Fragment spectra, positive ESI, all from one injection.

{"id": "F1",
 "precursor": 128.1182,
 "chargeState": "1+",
 "msms": [[55.0546, 13, "C4H7+ (C2H7N3 lost)"], [57.0451, 8, "C2H5N2+ (C4H9N lost)"], [58.0653, 7, "C3H8N+ (C3H6N2 lost)"], [59.0605, 4, "C2H7N2+ (C4H7N lost)"], [70.0652, 54, "C4H8N+ (C2H6N2 lost)"], [82.0651, 69, "C5H8N+ (CH6N2 lost)"], [84.0809, 5, "C5H10N+ (CH4N2 lost)"], [85.0760, 12, "C4H9N2+ (C2H5N lost)"], [86.0601, 11], [100.0758, 14], [110.0605, 4], [111.0917, 100, "C6H11N2+ (NH3 lost)"], [128.1181, 19, "C6H14N3+ (precursor)"]]}
Ion formula C6H14N3+; adduct and structure open. RT = 3.9 min

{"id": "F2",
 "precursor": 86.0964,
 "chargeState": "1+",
 "msms": [[53.0025, 1], [57.0577, 1], [58.0655, 5, "C3H8N+ (C2H4 lost)"], [68.0499, 1], [69.0337, 2], [69.0701, 10, "C5H9+ (NH3 lost)"], [71.0732, 1], [86.0965, 100, "C5H12N+ (precursor)"]]}
Ion formula C5H12N+; adduct and structure open. RT = 3.9 min

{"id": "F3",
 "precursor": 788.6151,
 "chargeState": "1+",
 "msms": [[60.0810, 6, "C3H10N+"], [71.0730, 4], [86.0964, 33, "C5H12N+"], [124.9998, 22, "C2H6O4P+"], [184.0732, 100, "C5H15NO4P+"]]}
[M+H]+ of PC 36:1, C44H86NO8P (rule-based lipid annotation). RT = 3.9 min

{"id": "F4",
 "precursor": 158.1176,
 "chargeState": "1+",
 "msms": [[56.0498, 35, "C3H6N+ (C5H10O2 lost)"], [69.0700, 17, "C5H9+ (C3H7NO2 lost)"], [70.0653, 12, "C4H8N+ (C4H8O2 lost)"], [84.0808, 5, "C5H10N+ (C3H6O2 lost)"], [86.0965, 68, "C5H12N+ (C3H4O2 lost)"], [87.0553, 5], [102.0550, 24, "C4H8NO2+ (C4H8 lost)"], [112.0758, 10, "C6H10NO+ (C2H6O lost)"], [112.1121, 100, "C7H14N+ (CH2O2 lost)"], [130.1227, 7, "C7H16NO+ (CO lost)"], [158.1176, 30, "C8H16NO2+ (precursor)"]]}
Likely formula C8H15NO2 ([M+H]+, ion C8H16NO2+). RT = 3.9 min.
Structure candidates for C8H15NO2 [M+H]+, most likely first: 2-(ethenylamino)-4-methylpentanoic acid, C=CNC(CC(C)C)C(=O)O (0.13); 2-methyl-4-(2-methylpropyl)-1,3-oxazolidin-5-one, CC(C)CC1NC(C)OC1=O (0.04); not listed (0.83)

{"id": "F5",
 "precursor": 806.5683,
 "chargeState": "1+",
 "msms": [[60.0811, 6, "C3H10N+"], [71.0730, 4], [86.0964, 34, "C5H12N+"], [98.9842, 4, "H4O4P+"], [124.9999, 24, "C2H6O4P+"], [184.0734, 100, "C5H15NO4P+"]]}
Level 3: PC 38:6 | C46H80NO8P | [M+H]+. Only the total of carbons and double bonds is known. RT = 3.9 min

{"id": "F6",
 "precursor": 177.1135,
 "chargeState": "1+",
 "msms": [[54.0342, 8, "C3H4N+ (C6H9N3 lost)"], [56.0499, 5, "C3H6N+ (C6H7N3 lost)"], [60.0448, 9], [68.0496, 9, "C4H6N+ (C5H7N3 lost)"], [81.0449, 5, "C4H5N2+ (C5H8N2 lost)"], [83.0605, 8, "C4H7N2+ (C5H6N2 lost)"], [95.0605, 24, "C5H7N2+ (C4H6N2 lost)"], [97.0107, 5], [97.0762, 4, "C5H9N2+ (C4H4N2 lost)"], [107.0609, 8, "C6H7N2+ (C3H6N2 lost)"], [109.0762, 14, "C6H9N2+ (C3H4N2 lost)"], [111.0919, 3, "C6H11N2+ (C3H2N2 lost)"], [119.0605, 4, "C7H7N2+ (C2H6N2 lost)"], [121.0765, 5, "C7H9N2+ (C2H4N2 lost)"], [121.1016, 8], [122.0712, 15, "C6H8N3+ (C3H5N lost)"], [133.0764, 8, "C8H9N2+ (CH4N2 lost)"], [134.0715, 15, "C7H8N3+ (C2H5N lost)"], [135.0672, 9, "C6H7N4+ (C3H6 lost)"], [135.0924, 10, "C8H11N2+ (CH2N2 lost)"], [136.0497, 4], [136.0871, 36, "C7H10N3+ (C2H3N lost)"], [137.0950, 18, "C7H11N3+•"], [145.0289, 4], [150.1031, 8, "C8H12N3+ (HCN lost)"], [160.0877, 12, "C9H10N3+ (NH3 lost)"], [162.0912, 7], [177.1144, 100, "C9H13N4+ (precursor)"]]}
Ion formula C9H13N4+; adduct and structure open. RT = 3.9 min

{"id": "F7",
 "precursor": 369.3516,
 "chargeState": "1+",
 "msms": [[55.0546, 10, "C4H7+"], [57.0703, 9, "C4H9+"], [67.0544, 17, "C5H7+"], [69.0701, 18, "C5H9+"], [71.0857, 7, "C5H11+"], [79.0544, 8, "C6H7+"], [81.0700, 44, "C6H9+"], [83.0856, 17, "C6H11+"], [91.0543, 10, "C7H7+"], [93.0700, 18, "C7H9+"], [95.0856, 42, "C7H11+"], [97.1013, 11, "C7H13+"], [105.0700, 20, "C8H9+"], [107.0856, 18, "C8H11+"], [109.1013, 35, "C8H13+"], [119.0856, 17, "C9H11+"], [121.1013, 13, "C9H13+"], [123.1169, 12, "C9H15+"], [133.1013, 18, "C10H13+"], [135.1169, 29, "C10H15+"], [147.1169, 47, "C11H15+"], [149.1326, 13, "C11H17+"], [161.1326, 38, "C12H17+"], [175.1483, 14, "C13H19+ (C14H26 lost)"], [203.1797, 6, "C15H23+ (C12H22 lost)"], [215.1796, 8, "C16H23+ (C11H22 lost)"], [243.2107, 6, "C18H27+ (C9H18 lost)"], [369.3516, 100, "C27H45+ (precursor)"]]}
Ion formula C27H45+; adduct and structure open. Likely class: Steroids and steroid derivatives. RT = 3.9 min

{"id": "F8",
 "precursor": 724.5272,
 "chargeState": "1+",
 "msms": [[55.0546, 16, "C4H7+"], [57.0338, 8, "C3H5O+"], [57.0702, 7, "C4H9+"], [67.0544, 40, "C5H7+"], [69.0700, 16, "C5H9+"], [79.0543, 33, "C6H7+"], [81.0699, 34, "C6H9+"], [83.0855, 7, "C6H11+"], [91.0542, 42, "C7H7+"], [93.0699, 30, "C7H9+"], [95.0855, 27, "C7H11+"], [97.0648, 10, "C6H9O+"], [105.0699, 23, "C8H9+"], [107.0855, 14, "C8H11+"], [109.1012, 8, "C8H13+"], [117.0699, 9, "C9H9+"], [119.0856, 20, "C9H11+"], [121.1012, 12, "C9H13+"], [129.0547, 8, "C6H9O3+"], [131.0855, 10, "C10H11+"], [133.1012, 11, "C10H13+"], [135.1168, 6, "C10H15+"], [203.1796, 11, "C15H23+"], [266.2842, 17, "C18H36N+"], [269.2263, 6, "C20H29+"], [279.2684, 6, "C19H35O+"], [361.2736, 100, "C23H37O3+"], [364.2610, 38, "C18H39NO4P+"]]}
Ion formula C41H75NO7P+; adduct and structure open. RT = 3.9 min

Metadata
Sample origin: Mus musculus
MS platform: Q Exactive
Material: large intestine tissue
Time: 12 days post infection
Setting: 7.5 cm from anus
Method: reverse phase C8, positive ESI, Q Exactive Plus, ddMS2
Health: healthy
Treatment: uninfected control
Study: Mice GIMap Large-Intestine Positive
